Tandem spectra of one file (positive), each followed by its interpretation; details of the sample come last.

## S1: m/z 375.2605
201.123/100% = C9H17N2O3+
175.144/29% = C8H19N2O2+
257.150/19% = C12H21N2O4+
375.260/13% = precursor
154.086/7% = C8H12NO2+
202.127/6%
100.039/6% = C4H6NO2+
165.102/5% = C9H13N2O+
102.091/4%
233.128/3%
116.071/3%
138.091/2%
Annotation: Ion C17H35N4O5+, likely [M+H]+ of C17H34N4O5; structure open. Retention time: 1.8 min.
Chance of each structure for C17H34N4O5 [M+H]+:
CCC(=O)N(O)CCCCCNC(=O)CCC(=O)N(O)CCCCCN (in silico) 19%
something else 81%

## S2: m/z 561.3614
243.134/100% = C11H19N2O4+
218.150/64% = C9H20N3O3+
561.361/63% = precursor
201.123/55% = C9H17N2O3+
319.234/33% = C14H31N4O4+
543.350/23% = C25H47N6O7+ (H2O lost)
301.224/23% = C14H29N4O3+
183.113/13% = C9H15N2O2+
159.113/12% = C7H15N2O2+
361.245/11% = C16H33N4O5+
244.138/11%
187.108/8% = C8H15N2O3+
320.238/7%
227.139/6% = C11H19N2O3+
283.129/6% = C13H19N2O5+
300.155/5% = C13H22N3O5+
165.102/5% = C9H13N2O+
202.127/5%
110.071/5% = C5H8N3+
401.239/5% = C18H33N4O6+
116.071/4% = C5H10NO2+
544.354/4%
156.077/4%
129.102/4%
219.153/4%
453.673/3%
229.118/3%
443.250/3%
Annotation: deferoxamine, CC(=O)N(O)CCCCCNC(=O)CCC(=O)N(O)CCCCCNC(=O)CCC(=O)N(O)CCCCCN or a close isomer (C25H48N6O8, [M+H]+). Retention time: 2.0 min.

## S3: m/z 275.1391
275.139/100% = precursor
178.086/11% = C10H12NO2+ (C5H7NO lost)
201.123/11%
132.081/7% = C9H10N+
243.134/5%
187.108/4% = C8H15N2O3+ (C7H4 lost)
132.102/4% = C6H14NO2+
102.091/3% = C5H12NO+
144.102/3% = C7H14NO2+
201.138/3% = C13H17N2+ (C2H2O3 lost)
193.930/2%
233.150/2%
202.086/2% = C12H12NO2+ (C3H7NO lost)
229.134/1% = C14H17N2O+ (CH2O2 lost)
154.086/1% = C8H12NO2+
202.127/1%
211.941/1%
144.066/1% = C6H10NO3+
165.102/1% = C9H13N2O+
100.039/1% = C4H6NO2+
188.071/1% = C11H10NO2+ (C4H9NO lost)
179.090/1%
228.065/1%
116.070/1% = C5H10NO2+
113.964/1%
229.069/1%
247.079/1%
257.129/1% = C15H17N2O2+ (H2O lost)
Annotation: Best ion formula, uncertain: C15H19N2O3+. Retention time: 2.1 min.

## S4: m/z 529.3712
529.371/100% = precursor
303.239/75% = C14H31N4O3+
227.139/55% = C11H19N2O3+
185.129/21% = C9H17N2O2+
345.250/14% = C16H33N4O4+
385.244/8% = C18H33N4O5+
201.123/7% = C9H17N2O3+
304.243/7%
369.250/6% = C18H33N4O4+
287.244/5% = C14H31N4O2+
128.107/5% = C7H14NO+
267.134/5% = C13H19N2O4+
355.234/4% = C17H31N4O4+
239.139/4% = C12H19N2O3+
212.139/4% = C10H18N3O2+
228.143/4%
411.260/4% = C20H35N4O5+
486.328/4% = C23H44N5O6+ (C2H5N lost)
168.102/3% = C9H14NO2+
243.135/3%
129.102/3% = C6H13N2O+
427.256/3% = C20H35N4O6+
256.165/3% = C12H22N3O3+
167.118/3%
100.039/2%
302.099/2%
116.071/2%
183.113/2%
Annotation: Ion C25H49N6O6+, likely [M+H]+ of C25H48N6O6; structure open. Retention time: 2.1 min.
Chance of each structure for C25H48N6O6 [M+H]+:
CC(=O)NCCCCCNC(=O)CCC(=O)NCCCCCNC(=O)CCC(=O)N(O)CCCCCN (in silico) 5%
CC(=O)NCCCCCNC(=O)CCC(=O)N(O)CCCCCNC(=O)CCC(=O)NCCCCCN (in silico) 4%
CC(=O)NCCCCCNC(=O)CCC(=O)NCCCCCNC(=O)CCC(=O)NCCCCCNO 3%
something else 88%

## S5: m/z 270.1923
183.113/100% = C9H15N2O2+ (C3H9N3 lost)
270.192/67% = precursor
229.118/50%
118.086/30% = C5H12NO2+
211.144/25% = C11H19N2O2+ (CH5N3 lost)
253.166/10% = C12H21N4O2+ (NH3 lost)
211.108/8%
184.116/7%
230.122/4%
155.118/3%
210.160/2%
183.149/2%
Annotation: Ion C12H24N5O2+, likely [M+H]+ of C12H23N5O2; structure open. Retention time: 1.0 min.
Chance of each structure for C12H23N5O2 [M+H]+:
cyclo(L-Leu-Arg), CC(C)CC1NC(=O)C(CCCNC(=N)N)NC1=O 50%
CCC(C)C1NC(=O)C(CCCNC(=N)N)NC1=O (in silico) 6%
something else 44%

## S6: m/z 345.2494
227.139/100% = C11H19N2O3+
345.250/33% = precursor
185.128/15% = C9H17N2O2+
128.107/9% = C7H14NO+
228.143/7%
201.123/5% = C9H17N2O3+
168.102/2%
Annotation: Ion C16H33N4O4+, likely [M+H]+ of C16H32N4O4; structure open. Retention time: 0.9 min.
Chance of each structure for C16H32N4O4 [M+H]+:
CC(=O)NCCCCCNC(=O)CCC(=O)N(O)CCCCCN (in silico) 19%
something else 81%

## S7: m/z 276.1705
259.144/100% = C15H19N2O2+ (NH3 lost)
276.171/59% = precursor
231.149/11% = C14H19N2O+ (CH3NO lost)
260.148/9%
129.102/6% = C6H13N2O+
193.930/5%
175.087/5% = C10H11N2O+
203.081/5% = C11H11N2O2+ (C4H11N lost)
120.081/4% = C8H10N+
211.941/3%
113.964/3%
115.075/2%
Annotation: Ion C15H22N3O2+, likely [M+H]+ of C15H21N3O2; structure open. Class: Carboxylic acids and derivatives. Retention time: 1.0 min.
Chance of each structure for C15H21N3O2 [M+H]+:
3-(4-aminobutyl)-6-benzylpiperazine-2,5-dione, NCCCCC1NC(=O)C(Cc2ccccc2)NC1=O 39%
something else 61%

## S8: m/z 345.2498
227.139/100% = C11H19N2O3+
345.250/30% = precursor
185.129/15% = C9H17N2O2+
128.107/9% = C7H14NO+
228.143/7%
201.123/4% = C9H17N2O3+
168.102/3%
Annotation: Ion C16H33N4O4+, likely [M+H]+ of C16H32N4O4; structure open. Retention time: 0.9 min.
Chance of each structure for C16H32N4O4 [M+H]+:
CC(=O)NCCCCCNC(=O)CCC(=O)N(O)CCCCCN (in silico) 19%
something else 81%

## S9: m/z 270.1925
270.192/100% = precursor
211.144/40% = C11H19N2O2+ (CH5N3 lost)
253.166/14% = C12H21N4O2+ (NH3 lost)
183.149/4% = C10H19N2O+ (C2H5N3O lost)
212.148/3%
210.160/2% = C11H20N3O+ (CH4N2O lost)
182.165/1%
254.170/1%
228.171/1%
Annotation: Ion C12H24N5O2+, likely [M+H]+ of C12H23N5O2; structure open. Retention time: 0.8 min.
Chance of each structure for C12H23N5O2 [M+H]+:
cyclo(L-Leu-Arg), CC(C)CC1NC(=O)C(CCCNC(=N)N)NC1=O 43%
CCC(C)C1NC(=O)C(CCCNC(=N)N)NC1=O (in silico) 4%
something else 53%

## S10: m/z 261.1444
201.123/100% = C9H17N2O3+ (C2H4O2 lost)
243.134/60% = C11H19N2O4+ (H2O lost)
219.134/26% = C9H19N2O4+ (C2H2O lost)
197.129/25% = C10H17N2O2+ (CH2O2 + H2O lost)
102.091/24% = C5H12NO+
144.102/24% = C7H14NO2+
136.076/22% = C8H10NO+
165.102/9% = C9H13N2O+ (C2H8O4 lost)
233.129/8%
261.144/7% = precursor
161.129/7% = C7H17N2O2+
202.127/7%
154.086/7% = C8H12NO2+
132.102/6% = C6H14NO2+
100.039/6% = C4H6NO2+
155.082/6% = C7H11N2O2+
107.049/5% = C7H7O+
244.138/5%
119.118/4%
245.092/3%
138.091/2%
147.044/2%
Annotation: Ion formula C11H21N2O5+; adduct and structure open. Retention time: 1.4 min.

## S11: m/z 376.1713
217.082/100% = C8H13N2O5+
245.077/51% = C9H13N2O6+
182.045/22% = C8H8NO4+
199.071/21% = C8H11N2O4+
102.055/16% = C4H8NO2+
132.102/15% = C6H14NO2+
130.050/15% = C5H8NO3+
228.050/14% = C9H10NO6+
172.060/11% = C7H10NO4+
243.134/10% = C11H19N2O4+
294.145/7% = C14H20N3O4+ (CH6O4 lost)
218.086/6%
197.128/5% = C10H17N2O2+
227.067/5% = C9H11N2O5+
312.156/4% = C14H22N3O5+ (CH2O2 + H2O lost)
359.171/4%
210.040/4%
246.081/3%
307.038/3%
154.050/3%
201.123/3%
289.027/3%
357.178/3%
277.027/3%
229.119/2%
144.066/2%
171.076/2%
226.082/2%
Annotation: Ion C15H26N3O8+, likely [M+H]+ of C15H25N3O8; structure open. Retention time: 1.2 min.

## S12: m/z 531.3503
531.350/100% = precursor
213.123/79% = C10H17N2O3+
227.139/49% = C11H19N2O3+
201.123/29% = C9H17N2O3+
413.240/26% = C19H33N4O6+
319.234/25% = C14H31N4O4+
371.229/24% = C17H31N4O5+
289.224/24% = C13H29N4O3+
187.108/18% = C8H15N2O3+
305.218/17% = C13H29N4O4+
243.134/12% = C11H19N2O4+
114.091/11% = C6H12NO+
185.129/10% = C9H17N2O2+
171.113/9% = C8H15N2O2+
331.234/7% = C15H31N4O4+
154.086/7% = C8H12NO2+
214.127/6%
253.118/5% = C12H17N2O4+
268.079/5%
414.243/5%
372.232/4%
401.239/3%
353.219/3%
129.102/3%
269.082/3%
128.107/3%
270.074/2%
116.071/2%
Annotation: Ion C24H47N6O7+, likely [M+H]+ of C24H46N6O7; structure open. Retention time: 1.9 min.

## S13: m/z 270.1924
270.193/100% = precursor
211.144/42% = C11H19N2O2+ (CH5N3 lost)
253.166/14% = C12H21N4O2+ (NH3 lost)
183.149/3% = C10H19N2O+ (C2H5N3O lost)
224.055/2%
212.148/2%
210.160/2% = C11H20N3O+ (CH4N2O lost)
228.979/2%
182.165/1%
254.169/1%
225.171/1%
228.171/1%
Annotation: Ion C12H24N5O2+, likely [M+H]+ of C12H23N5O2; structure open. Retention time: 0.7 min.
Chance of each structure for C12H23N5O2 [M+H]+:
cyclo(L-Leu-Arg), CC(C)CC1NC(=O)C(CCCNC(=N)N)NC1=O 43%
CCC(C)C1NC(=O)C(CCCNC(=N)N)NC1=O (in silico) 4%
something else 53%

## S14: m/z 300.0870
282.076/100% = C16H12NO4+ (H2O lost)
211.108/29%
264.066/18% = C16H10NO3+ (2 H2O lost)
300.087/12% = precursor
283.080/12%
254.081/7% = C15H12NO3+ (CH2O2 lost)
238.086/7% = C15H12NO2+ (CH2O3 lost)
169.097/5%
259.116/5%
120.044/4%
137.023/4%
138.055/3%
141.102/3%
265.069/2%
Annotation: Best ion formula, uncertain: C16H14NO5+. Retention time: 1.9 min.

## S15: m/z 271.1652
112.076/100% = C6H10NO+
271.165/59% = precursor
174.113/14% = C8H16NO3+ (C5H7NO lost)
225.160/11% = C12H21N2O2+ (CH2O2 lost)
253.155/4% = C13H21N2O3+ (H2O lost)
113.079/4%
229.082/3%
Annotation: Ion C13H23N2O4+, likely [M+H]+ of C13H22N2O4; structure open. Retention time: 1.5 min.

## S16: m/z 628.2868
628.288/100% = precursor
428.172/13% = C23H26NO7+
510.177/11% = C27H28NO9+
611.260/4% = C32H39N2O10+ (NH3 lost)
610.279/3% = C32H40N3O9+ (H2O lost)
329.080/2%
454.151/2% = C24H24NO8+
429.175/2%
528.186/2% = C27H30NO10+
411.145/2% = C23H23O7+
511.181/2%
482.183/2% = C26H28NO8+
554.251/2%
612.265/1%
355.143/1%
129.102/1% = C6H13N2O+
328.072/1% = C19H10N3O3+
511.246/1% = C28H35N2O7+
313.084/1%
346.083/1%
455.156/1%
512.192/1% = C27H30NO9+
527.203/1% = C27H31N2O9+
537.224/1% = C29H33N2O8+ (C3H9NO2 lost)
337.132/1%
267.079/1%
593.252/1% = C32H37N2O9+ (H2O + NH3 lost)
509.193/1% = C27H29N2O8+
Annotation: Formula only (level 4): C32H41N3O10, [M+H]+. Retention time: 1.6 min.

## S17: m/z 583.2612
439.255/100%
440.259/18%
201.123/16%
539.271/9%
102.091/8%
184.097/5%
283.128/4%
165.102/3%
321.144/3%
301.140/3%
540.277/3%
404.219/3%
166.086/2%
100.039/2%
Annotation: Unknown. Retention time: 2.1 min.

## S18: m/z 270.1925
270.192/100% = precursor
211.144/39% = C11H19N2O2+ (CH5N3 lost)
253.166/14% = C12H21N4O2+ (NH3 lost)
183.149/3% = C10H19N2O+ (C2H5N3O lost)
212.148/2%
210.160/2% = C11H20N3O+ (CH4N2O lost)
182.165/1%
254.170/1%
228.171/1%
Annotation: Ion C12H24N5O2+, likely [M+H]+ of C12H23N5O2; structure open. Retention time: 0.8 min.
Chance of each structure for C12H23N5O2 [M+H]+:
cyclo(L-Leu-Arg), CC(C)CC1NC(=O)C(CCCNC(=N)N)NC1=O 43%
CCC(C)C1NC(=O)C(CCCNC(=N)N)NC1=O (in silico) 4%
something else 53%

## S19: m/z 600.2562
600.257/100% = precursor
583.230/24% = C29H30F3N6O4+ (NH3 lost)
414.156/18%
496.161/15%
584.234/6%
315.064/3%
468.166/3% = C26H23F3N2O3+•
440.136/3% = C27H17F3N3+
582.244/2% = C29H31F3N7O3+ (H2O lost)
497.165/2%
514.172/2% = C25H23F3N5O4+ (C4H10N2 lost)
397.129/2%
415.159/2%
332.067/2% = C18H10N3O4+
565.219/1% = C29H28F3N6O3+ (H2O + NH3 lost)
129.102/1% = C6H13N2O+
557.338/1%
540.236/1%
270.067/1%
314.056/1%
299.069/1%
255.043/1%
498.177/1%
513.188/1%
397.154/1%
297.054/1%
495.180/1%
515.172/1%
Annotation: C29H33F3N7O4+ fits the precursor and fragments; [M+H]+ of C29H32F3N7O4. Structure not assigned. Retention time: 1.6 min.

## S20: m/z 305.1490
112.076/100% = C6H10NO+
305.148/41% = precursor
208.097/17% = C11H14NO3+ (C5H7NO lost)
259.144/11% = C15H19N2O2+ (CH2O2 lost)
265.116/4%
113.079/4%
287.139/4%
162.091/2%
241.118/2%
146.096/2%
Annotation: Ion C16H21N2O4+, likely [M+H]+ of C16H20N2O4; structure open. Retention time: 2.0 min.
Chance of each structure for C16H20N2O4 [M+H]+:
CC(=O)N1CCCC1C(=O)NC(Cc1ccccc1)C(=O)O 23%
CC(=O)NC(Cc1ccccc1)C(=O)N1CCCC1C(=O)O 4%
something else 73%

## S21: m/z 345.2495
227.139/100% = C11H19N2O3+
345.250/28% = precursor
185.128/18% = C9H17N2O2+
128.107/7% = C7H14NO+
228.143/7%
201.123/6% = C9H17N2O3+
243.134/3%
168.102/2%
277.028/2%
Annotation: Ion C16H33N4O4+, likely [M+H]+ of C16H32N4O4; structure open. Retention time: 1.0 min.
Chance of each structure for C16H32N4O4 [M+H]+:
CC(=O)NCCCCCNC(=O)CCC(=O)N(O)CCCCCN (in silico) 19%
something else 81%

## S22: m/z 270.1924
270.193/100% = precursor
183.113/88% = C9H15N2O2+ (C3H9N3 lost)
229.118/43%
211.144/39% = C11H19N2O2+ (CH5N3 lost)
118.086/26% = C5H12NO2+
253.166/15% = C12H21N4O2+ (NH3 lost)
211.108/7%
184.116/6%
230.122/4%
183.149/3%
212.148/3%
210.160/3%
155.118/3%
138.091/2%
Annotation: Ion C12H24N5O2+, likely [M+H]+ of C12H23N5O2; structure open. Retention time: 0.9 min.
Chance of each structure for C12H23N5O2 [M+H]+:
cyclo(L-Leu-Arg), CC(C)CC1NC(=O)C(CCCNC(=N)N)NC1=O 50%
CCC(C)C1NC(=O)C(CCCNC(=N)N)NC1=O (in silico) 6%
something else 44%

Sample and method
Organism: Flavobacterium sp. FV08
Instrument: Q Exactive
This injection: strain: Flavobacterium sp. FV08; extract: methanol-water (1:1); material: culture supernatant; medium: R2A; method: C18 reverse phase, positive mode, Q Exactive
Data set: Populus trees 153 microbial isolates
Accession: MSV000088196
